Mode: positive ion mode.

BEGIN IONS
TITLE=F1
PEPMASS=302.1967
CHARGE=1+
60.081 153 C3H10N+
79.054 16
81.070 169 C6H9+
85.029 999 C4H5O2+
85.065 54 C5H9O+
86.032 35
95.086 128 C7H11+
99.081 38
103.039 12
109.065 26
123.081 113 C8H11O+
127.075 121 C7H11O2+
130.050 27
130.087 23
138.064 12
141.091 58 C8H13O2+
144.102 30
147.077 13
225.113 134 C12H17O4+ loss of C3H11NO
226.116 14
229.074 14
302.197 450 C15H28NO5+ (precursor)
END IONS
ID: [M+H]+ of CAR 8:1;O, C15H27NO5 (rule-based lipid annotation). RT = 4.8 min CE 35.

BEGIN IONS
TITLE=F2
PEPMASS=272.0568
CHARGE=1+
61.040 64
81.070 52 C6H9+
85.029 80 C4H5O2+
85.943 39
105.070 46 C8H9+
110.060 118 C6H8NO+
113.042 39 C6H9S+
113.964 44 C3NO2S+
124.142 39
129.066 112
131.086 61
140.017 66 C6H6NOS+
140.998 141 C4H6NaO2S+
142.012 159
145.033 59
152.032 142 C5H7NNaO3+
170.890 44
184.023 153
184.041 106 C6H11NNaO2S+ loss of C3H4O3
230.046 202 C7H13NNaO4S+ loss of C2H2O
254.175 46
272.057 999 C9H15NNaO5S+ (precursor)
END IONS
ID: Likely formula C9H15NO5S ([M+Na]+, ion C9H15NNaO5S+). Likely class: Carboxylic acids and derivatives. Another ion of the same compound would help confirm this. RT = 4.8 min CE 35.

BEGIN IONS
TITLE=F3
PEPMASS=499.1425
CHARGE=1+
70.065 393 C4H8N+
114.066 529
118.033 400 C4H8NOS+
144.048 902 C6H10NOS+
144.081 381 C10H10N+
146.027 472 C5H8NO2S+
186.058 367 C8H12NO2S+
190.054 374 C7H12NO3S+
204.069 999 C8H14NO3S+
232.065 288
287.305 327
309.991 316 C5H12NO10S2+
385.256 467
481.217 291
481.955 367
END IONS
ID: Likely formula C9H15NO5S ([2M+H]+, ion C18H31N2O10S2+). Likely class: Carboxylic acids and derivatives. Another ion of the same compound would help confirm this. RT = 4.8 min CE 35.

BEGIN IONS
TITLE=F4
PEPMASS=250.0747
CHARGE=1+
69.034 482 C4H5O+
76.022 616 C2H6NS+
78.017 274
84.044 347 C4H6NO+
118.032 752 C4H8NOS+
119.016 505 C4H7O2S+
119.036 549 C7H5NO+•
120.020 389 C7H4O2+•
120.028 606
121.012 432
130.050 356 C5H8NO3+
144.048 739 C6H10NOS+
145.052 999 C9H7NO+•
146.044 639
162.058 352 C6H12NO2S+ loss of C3H4O3
163.062 499 C9H9NO2+•
164.054 398
169.051 458
187.062 332
192.041 526
193.033 380
205.073 405
END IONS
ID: Likely formula C9H15NO5S ([M+H]+, ion C9H16NO5S+). Likely class: Carboxylic acids and derivatives. RT = 4.8 min CE 35.
Ranked candidates for C9H15NO5S [M+H]+: CC(=O)NC(CSCC(C)C(=O)O)C(=O)O 9% | 3-[(2R)-2-acetamido-2-carboxyethyl]sulfanylbutanoic acid, CC(=O)NC(CSC(C)CC(=O)O)C(=O)O 7% | something else 84%

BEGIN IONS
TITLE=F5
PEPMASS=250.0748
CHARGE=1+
69.034 277 C4H5O+
76.022 429 C2H6NS+
84.044 135 C4H6NO+
88.039 86 C3H6NO2+
99.026 49 C5H7S+
102.055 115 C4H8NO2+
116.053 38
118.032 758 C4H8NOS+
119.016 495 C4H7O2S+
127.021 61 C6H7OS+
130.050 145 C5H8NO3+
144.048 999 C6H10NOS+
145.051 68
146.027 291 C5H8NO2S+
162.059 521 C6H12NO2S+ loss of C3H4O3
168.048 301 C8H10NOS+ loss of CH6O4
169.051 41
186.059 258 C8H12NO2S+ loss of CH2O2 + H2O
190.054 205 C7H12NO3S+ loss of C2H4O2
191.037 484 C7H11O4S+ loss of C2H5NO
204.069 282 C8H14NO3S+ loss of CH2O2
208.064 127 C7H14NO4S+ loss of C2H2O
END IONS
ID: Likely formula C9H15NO5S ([M+H]+, ion C9H16NO5S+). Likely class: Carboxylic acids and derivatives. RT = 4.8 min CE 35.
Ranked candidates for C9H15NO5S [M+H]+: CC(=O)NC(CSCC(C)C(=O)O)C(=O)O 35% | 3-[(2R)-2-acetamido-2-carboxyethyl]sulfanylbutanoic acid, CC(=O)NC(CSC(C)CC(=O)O)C(=O)O 26% | something else 39%

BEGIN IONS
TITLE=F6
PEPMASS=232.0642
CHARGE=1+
57.070 138 C4H9+
61.040 36
69.034 60 C4H5O+
81.034 37
84.044 133 C4H6NO+
99.026 83 C5H7S+
102.055 102 C4H8NO2+
116.053 44 C5H10NS+
119.016 141 C4H7O2S+
127.021 74 C6H7OS+
130.050 103 C5H8NO3+
144.048 999 C6H10NOS+ loss of C3H4O3
145.032 29
145.051 53
148.061 107 C5H10NO4+ loss of C4H4S
154.086 107 C8H12NO2+ loss of CH2O2S
162.059 505 C6H12NO2S+ loss of C3H2O2
168.048 278 C8H10NOS+ loss of CH2O2 + H2O
169.086 26
172.097 51 C8H14NO3+ loss of COS
186.059 114 C8H12NO2S+ loss of CH2O2
204.069 42 C8H14NO3S+ loss of CO
END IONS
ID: Ion formula C9H14NO4S+; adduct and structure open. Likely class: Carboxylic acids and derivatives. RT = 4.8 min CE 35.

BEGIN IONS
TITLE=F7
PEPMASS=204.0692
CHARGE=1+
60.044 36
69.034 119 C4H5O+
74.006 37
84.044 82 C4H6NO+
99.026 123 C5H7S+
101.042 26
102.055 23
116.053 94 C5H10NS+ loss of C3H4O3
117.037 29
121.065 34
127.021 164 C6H7OS+ loss of C2H7NO2
144.048 999 C6H10NOS+ loss of C2H4O2
145.032 45 C6H9O2S+ loss of C2H5NO
145.051 83
146.060 145
149.024 24
162.059 307 C6H12NO2S+ loss of C2H2O
163.062 24
168.048 121 C8H10NOS+ loss of 2 H2O
186.059 56 C8H12NO2S+ loss of H2O
188.071 270
204.066 27
END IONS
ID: Ion formula C8H14NO3S+; adduct and structure open. May be an in-source fragment. RT = 4.8 min CE 35.

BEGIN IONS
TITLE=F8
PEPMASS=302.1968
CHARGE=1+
60.081 145 C3H10N+
81.070 145 C6H9+
84.045 26
85.029 999 C4H5O2+
85.065 45 C5H9O+
86.032 50
95.086 92 C7H11+
99.081 31
109.065 31
123.081 105 C8H11O+
127.076 99 C7H11O2+
130.050 62 C5H8NO3+
130.086 42 C6H12NO2+
131.054 30
137.060 50 C8H9O2+
138.063 65
141.091 36
144.102 31
155.090 21
225.112 133 C12H17O4+ loss of C3H11NO
226.116 22
302.197 370 C15H28NO5+ (precursor)
END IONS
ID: [M+H]+ of CAR 8:1;O, C15H27NO5 (rule-based lipid annotation). RT = 4.8 min CE 35.

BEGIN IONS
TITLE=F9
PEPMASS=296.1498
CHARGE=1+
60.081 124 C3H10N+
85.029 999 C4H5O2+
86.032 49
96.028 16
100.076 19
107.049 67 C7H7O+
110.071 18
114.067 25
130.050 11
135.044 27
144.102 34
146.027 13
191.118 19
192.102 17
237.076 66 C12H13O5+ loss of C3H9N
296.150 169 C15H22NO5+ (precursor)
END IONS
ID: Ion formula C15H22NO5+; adduct and structure open. Likely class: Fatty Acyls. RT = 4.9 min CE 35.

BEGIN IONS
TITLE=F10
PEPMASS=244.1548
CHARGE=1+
60.081 56 C3H10N+
83.049 154 C5H7O+
85.028 999 C4H5O2+
86.032 43
101.060 45 C5H9O2+
144.102 21 C7H14NO2+
185.081 278 C9H13O4+ loss of C3H9N
186.085 31
244.155 145 C12H22NO4+ (precursor)
END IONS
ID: Lipid CAR 5:1 (C12H22NO4, [M]+), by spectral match. Double-bond position and branching are not determined. Compound class: acylcarnitine. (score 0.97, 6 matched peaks). RT = 4.9 min CE 35.

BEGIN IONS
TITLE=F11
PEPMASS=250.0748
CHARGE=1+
69.034 326 C4H5O+
76.022 538 C2H6NS+
84.045 214 C4H6NO+
86.060 79 C4H8NO+
88.039 67 C3H6NO2+
102.055 138 C4H8NO2+
118.032 869 C4H8NOS+
119.016 511 C4H7O2S+
127.021 59 C6H7OS+
130.050 196 C5H8NO3+
144.048 999 C6H10NOS+
145.051 61
146.027 348 C5H8NO2S+
162.059 525 C6H12NO2S+ loss of C3H4O3
168.048 325 C8H10NOS+ loss of CH6O4
186.059 261 C8H12NO2S+ loss of CH2O2 + H2O
190.054 214 C7H12NO3S+ loss of C2H4O2
191.038 591 C7H11O4S+ loss of C2H5NO
204.069 325 C8H14NO3S+ loss of CH2O2
207.077 59
208.064 150 C7H14NO4S+ loss of C2H2O
233.092 80
END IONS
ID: Likely formula C9H15NO5S ([M+H]+, ion C9H16NO5S+). Likely class: Carboxylic acids and derivatives. RT = 4.9 min CE 35.
Ranked candidates for C9H15NO5S [M+H]+: CC(=O)NC(CSCC(C)C(=O)O)C(=O)O 35% | 3-[(2R)-2-acetamido-2-carboxyethyl]sulfanylbutanoic acid, CC(=O)NC(CSC(C)CC(=O)O)C(=O)O 26% | something else 39%

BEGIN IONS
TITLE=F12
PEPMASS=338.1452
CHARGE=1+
70.029 90
81.070 113 C6H9+
85.065 155 C5H9O+
99.056 34
100.039 30
109.065 145 C7H9O+
120.081 614
121.085 46
127.050 157
127.075 999 C7H11O2+
128.035 29
128.079 96
141.018 79 C6H5O4+
145.061 280
163.039 47 C9H7O3+
164.071 38
166.086 551 C9H12NO2+
167.090 63
173.056 93
177.102 108
223.108 64
274.119 105
END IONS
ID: Ion formula C13H24NO9+; adduct and structure open. RT = 4.9 min CE 35.

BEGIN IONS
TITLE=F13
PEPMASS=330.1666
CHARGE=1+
60.044 314 C2H6NO+
70.065 29
84.045 137 C4H6NO+
86.097 663 C5H12N+
87.100 29
88.039 122 C3H6NO2+
106.050 999 C3H8NO3+
107.053 28
109.065 28
127.075 28
129.066 67 C5H9N2O2+
137.060 38
141.066 76 C6H9N2O2+
151.075 35
155.071 32
167.118 39
197.129 809 C10H17N2O2+
198.132 114
201.124 31
225.124 44 C11H17N2O3+
285.124 42
312.156 52 C14H22N3O5+ loss of H2O
END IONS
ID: Ion formula C14H24N3O6+; adduct and structure open. Likely class: Carboxylic acids and derivatives. RT = 4.9 min CE 35.
Ranked candidates: Glu-Leu-Ser, CC(C)CC(NC(=O)C(N)CCC(=O)O)C(=O)NC(CO)C(=O)O as [M+H-H2O]+ 12% | CC(C)CC(NC(=O)C1CCC(=O)N1)C(=O)NC(CO)C(=O)O as [M+H]+ (in silico) 7% | Glu-Ile-Ser, CCC(C)C(NC(=O)C(N)CCC(=O)O)C(=O)NC(CO)C(=O)O as [M+H-H2O]+ 4% | something else 77%

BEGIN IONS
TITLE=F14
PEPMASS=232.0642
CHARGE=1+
57.070 602 C4H9+
61.040 84
69.034 98 C4H5O+
81.034 173 C5H5O+
84.044 249 C4H6NO+
85.065 59 C5H9O+
99.026 79 C5H7S+
102.055 241 C4H8NO2+
119.016 122 C4H7O2S+
127.022 97 C6H7OS+
130.050 473 C5H8NO3+
144.048 999 C6H10NOS+ loss of C3H4O3
145.052 71
148.061 558 C5H10NO4+ loss of C4H4S
151.076 60 C9H11O2+ loss of H3NO2S
154.087 74 C8H12NO2+ loss of CH2O2S
155.071 76 C8H11O3+ loss of CH3NOS
162.059 521 C6H12NO2S+ loss of C3H2O2
168.048 212 C8H10NOS+ loss of CH2O2 + H2O
169.086 81 C9H13O3+ loss of HNOS
186.059 98 C8H12NO2S+ loss of CH2O2
197.081 58
END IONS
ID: Ion formula C9H14NO4S+; adduct and structure open. Likely class: Carboxylic acids and derivatives. RT = 4.9 min CE 35.

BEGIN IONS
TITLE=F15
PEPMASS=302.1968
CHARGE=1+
60.081 133 C3H10N+
81.070 133 C6H9+
84.045 45 C4H6NO+
84.081 55 C5H10N+
85.029 999 C4H5O2+
86.032 46
95.086 89 C7H11+
109.065 49 C7H9O+
123.081 64 C8H11O+
127.039 40
127.076 135 C7H11O2+
129.066 37
130.050 153 C5H8NO3+
130.086 70 C6H12NO2+
131.053 85
137.060 109 C8H9O2+
138.063 121
147.077 62
154.086 53 C8H12NO2+
155.090 54
225.112 135 C12H17O4+ loss of C3H11NO
302.197 337 C15H28NO5+ (precursor)
END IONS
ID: Fragments are those of a acylcarnitine. Mass fits CAR 8:1;O, C15H27NO5, as [M+H]+. RT = 4.9 min CE 35.

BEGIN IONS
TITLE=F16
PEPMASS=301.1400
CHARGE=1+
60.081 71 C3H10N+
81.070 149 C6H9+
83.060 68 C4H7N2+
84.045 277 C4H6NO+
85.029 589 C4H5O2+
101.071 116 C4H9N2O+
102.055 150 C4H8NO2+
109.065 169 C7H9O+
127.076 159 C7H11O2+
129.066 283 C5H9N2O2+
130.050 999 C5H8NO3+
130.087 57 C6H12NO2+
131.054 62
137.060 964 C8H9O2+
138.063 56
147.077 338 C5H11N2O3+
154.087 457 C8H12NO2+
155.090 51
172.097 175 C8H14NO3+
225.113 78 C12H17O4+ loss of CH4N2O2
238.108 90 C12H16NO4+ loss of CH5NO2
265.119 44 C13H17N2O4+ loss of 2 H2O
END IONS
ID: Likely formula C13H20N2O6 ([M+H]+, ion C13H21N2O6+). Likely class: Carboxylic acids and derivatives. RT = 4.9 min CE 35.

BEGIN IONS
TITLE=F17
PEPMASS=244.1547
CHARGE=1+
60.081 67 C3H10N+
61.084 15
83.049 143 C5H7O+
84.053 87
85.029 999 C4H5O2+
86.032 490
87.033 47
101.060 47 C5H9O2+
102.063 41
144.102 19
145.105 13
185.038 14
185.081 130 C9H13O4+ loss of C3H9N
186.085 289
187.086 43
188.075 11
END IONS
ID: Fragments are those of a acylcarnitine. Mass fits CAR 5:1, C12H21NO4, as [M+H]+. Double-bond position and branching are not determined. RT = 4.9 min CE 35.

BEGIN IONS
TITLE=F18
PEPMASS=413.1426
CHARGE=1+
120.066 206 C4H10NO3+
136.062 999 C5H6N5+ protonated adenine
137.059 14
137.065 45
162.041 830 C6H4N5O+
163.045 52
281.100 490 C10H13N6O4+
282.103 51
END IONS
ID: Neutral formula C15H20N6O8 ([M+H]+); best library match N6-Threonylcarbamoyladenosine, SMILES CC(O)C(NC(=O)Nc1ncnc2c1ncn2C1OC(CO)C(O)C1O)C(=O)O. Compound class: Purine nucleosides. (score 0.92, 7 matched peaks). RT = 4.9 min CE 35.

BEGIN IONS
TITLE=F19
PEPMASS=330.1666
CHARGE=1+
60.044 305 C2H6NO+
70.065 61 C4H8N+
84.044 164 C4H6NO+
84.081 66 C5H10N+
85.029 86 C4H5O2+
86.097 582 C5H12N+
88.039 79 C3H6NO2+
106.050 999 C3H8NO3+
109.065 102 C7H9O+
114.092 68 C6H12NO+
129.066 94 C5H9N2O2+
130.086 65 C6H12NO2+
137.060 66 C8H9O2+
151.076 89 C9H11O2+
155.071 139 C8H11O3+
167.118 170 C9H15N2O+
169.134 79 C9H17N2O+
197.129 761 C10H17N2O2+
198.133 80
243.113 72
285.124 130
312.157 80 C14H22N3O5+ loss of H2O
END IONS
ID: Likely formula C14H23N3O6 ([M+H]+, ion C14H24N3O6+). RT = 4.9 min CE 35.

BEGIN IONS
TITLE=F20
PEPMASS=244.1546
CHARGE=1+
55.054 11
60.081 55 C3H10N+
83.049 161 C5H7O+
85.029 999 C4H5O2+
86.032 50
101.060 49 C5H9O2+
144.102 22 C7H14NO2+
185.081 289 C9H13O4+ loss of C3H9N
186.085 34
244.155 150 C12H22NO4+ (precursor)
END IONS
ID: [M]+ of CAR 5:1, C12H22NO4; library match, given at the level the spectrum supports. Class: acylcarnitine. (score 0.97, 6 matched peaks). RT = 4.9 min CE 35.

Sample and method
Instrument: Thermo Orbitrap Exploris 480
Run type: pooled QC
This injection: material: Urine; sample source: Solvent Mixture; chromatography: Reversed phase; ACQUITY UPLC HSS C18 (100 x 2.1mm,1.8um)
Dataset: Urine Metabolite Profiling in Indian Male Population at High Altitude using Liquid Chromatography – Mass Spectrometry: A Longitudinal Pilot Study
